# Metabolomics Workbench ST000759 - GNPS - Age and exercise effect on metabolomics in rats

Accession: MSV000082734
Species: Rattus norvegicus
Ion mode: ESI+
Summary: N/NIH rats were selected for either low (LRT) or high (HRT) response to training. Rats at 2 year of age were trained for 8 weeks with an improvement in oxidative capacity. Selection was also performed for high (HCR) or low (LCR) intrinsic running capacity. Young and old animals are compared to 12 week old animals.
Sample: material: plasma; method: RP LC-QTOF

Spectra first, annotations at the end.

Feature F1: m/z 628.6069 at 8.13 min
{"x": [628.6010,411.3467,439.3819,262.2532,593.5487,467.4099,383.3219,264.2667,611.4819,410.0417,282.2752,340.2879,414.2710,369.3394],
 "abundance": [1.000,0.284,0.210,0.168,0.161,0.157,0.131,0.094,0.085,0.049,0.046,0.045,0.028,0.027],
 "label": ["C42H78NO2+ (precursor)","","","C18H32N+","","","","C18H34N+","","","","","",""]}
Feature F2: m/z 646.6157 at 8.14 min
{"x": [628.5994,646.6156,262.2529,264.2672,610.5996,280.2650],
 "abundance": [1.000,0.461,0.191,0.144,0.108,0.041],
 "label": ["C42H78NO2+ (H2O lost)","C42H80NO3+ (precursor)","C18H32N+","C18H34N+","","C18H34NO+"]}
Feature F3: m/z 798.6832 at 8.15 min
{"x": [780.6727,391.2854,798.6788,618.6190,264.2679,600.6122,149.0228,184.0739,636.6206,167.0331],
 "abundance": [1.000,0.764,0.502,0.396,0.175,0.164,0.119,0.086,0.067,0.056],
 "label": ["C47H90NO7+ (H2O lost)","C24H39O4+","C47H92NO8+ (precursor)","C41H80NO2+","C18H34N+","C41H78NO+","C8H5O3+","","","C8H7O4+"]}
Feature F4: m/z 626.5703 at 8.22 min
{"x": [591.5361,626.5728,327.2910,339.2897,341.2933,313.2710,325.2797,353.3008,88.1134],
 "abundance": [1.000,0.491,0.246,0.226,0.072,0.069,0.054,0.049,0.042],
 "label": ["C38H71O4+ (H2O + NH3 lost)","C38H76NO5+ (precursor)","C20H39O3+","C21H39O3+","","C19H37O3+","","",""]}
Feature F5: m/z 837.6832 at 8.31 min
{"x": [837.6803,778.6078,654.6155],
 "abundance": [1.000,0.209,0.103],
 "label": ["C47H95N2NaO6P+ (precursor)","C44H86NNaO6P+ (C3H9N lost)",""]}
Feature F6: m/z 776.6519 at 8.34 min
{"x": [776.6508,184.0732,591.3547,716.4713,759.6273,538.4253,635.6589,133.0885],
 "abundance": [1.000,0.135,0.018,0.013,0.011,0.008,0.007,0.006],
 "label": ["C44H91NO7P+ (precursor)","C5H15NO4P+","","","C44H88O7P+ (NH3 lost)","C28H61NO6P+","",""]}
Feature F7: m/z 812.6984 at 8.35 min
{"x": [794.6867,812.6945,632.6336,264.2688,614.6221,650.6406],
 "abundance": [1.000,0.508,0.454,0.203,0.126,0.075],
 "label": ["C48H92NO7+ (H2O lost)","C48H94NO8+ (precursor)","C42H82NO2+","C18H34N+","C42H80NO+","C42H84NO3+"]}
Feature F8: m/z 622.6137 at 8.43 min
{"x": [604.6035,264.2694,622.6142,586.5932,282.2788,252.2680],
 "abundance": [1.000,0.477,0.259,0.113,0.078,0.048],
 "label": ["C40H78NO2+ (H2O lost)","C18H34N+","C40H80NO3+ (precursor)","C40H76NO+ (2 H2O lost)","C18H36NO+","C17H34N+"]}
Feature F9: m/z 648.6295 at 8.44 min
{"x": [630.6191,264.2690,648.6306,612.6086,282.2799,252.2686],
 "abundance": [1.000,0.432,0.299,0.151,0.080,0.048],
 "label": ["C42H80NO2+ (H2O lost)","C18H34N+","C42H82NO3+ (precursor)","C42H78NO+ (2 H2O lost)","C18H36NO+","C17H34N+"]}
Feature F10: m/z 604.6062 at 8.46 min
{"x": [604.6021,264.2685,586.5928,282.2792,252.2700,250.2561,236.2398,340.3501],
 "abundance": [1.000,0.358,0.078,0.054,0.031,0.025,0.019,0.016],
 "label": ["C40H78NO2+ (precursor)","C18H34N+","C40H76NO+ (H2O lost)","C18H36NO+","C17H34N+","","",""]}
Feature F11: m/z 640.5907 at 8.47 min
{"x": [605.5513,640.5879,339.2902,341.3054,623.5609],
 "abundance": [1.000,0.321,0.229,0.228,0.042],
 "label": ["C39H73O4+ (H2O + NH3 lost)","C39H78NO5+ (precursor)","C21H39O3+","C21H41O3+","C39H75O5+ (NH3 lost)"]}
Feature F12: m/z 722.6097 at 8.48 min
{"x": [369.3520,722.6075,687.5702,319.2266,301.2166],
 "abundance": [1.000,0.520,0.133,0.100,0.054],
 "label": ["C27H45+","C47H80NO4+ (precursor)","C47H75O3+ (H2O + NH3 lost)","C20H31O3+","C20H29O2+"]}

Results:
F1 (628.6069): Cer 42:3;O2, C42H79NO3, [M+H-H2O]+; ceramide by its class-specific fragments.
F2 (646.6157): Ion C42H80NO3+, likely [M+H]+ of C42H79NO3; structure open. Class: Sphingolipids. Confidence 0.99.
F3 (798.6832): Ion C47H92NO8+, likely [M+H]+ of C47H91NO8; structure open. Class: Sphingolipids. Confidence 0.94.
F4 (626.5703): Lipid: DG 17:0_18:1 (C38H72O5, [M+NH4]+).
F5 (837.6832): [M+Na]+ of SM 42:1;O2, C47H95N2O6P.
F6 (776.6519): ether phosphatidylcholine; PC O-36:0; C44H90NO7P; [M+H]+. Sum composition; the individual chains are not resolved.
F7 (812.6984): Ion C48H94NO8+, likely [M+H]+ of C48H93NO8; structure open.
F8 (622.6137): Head-group and chain ions give ceramide: Cer 18:1;O2/22:0, C40H79NO3, [M+H]+.
F9 (648.6295): ceramide; Cer 18:1;O2/24:1; C42H81NO3; [M+H]+.
F10 (604.6062): Composition C40H78NO2+; not identified further. Class: Sphingolipids.
F11 (640.5907): Lipid: DG 18:0_18:1 (C39H74O5, [M+NH4]+).
F12 (722.6097): [M+NH4]+ of CE 20:4;O2, C47H76O4.
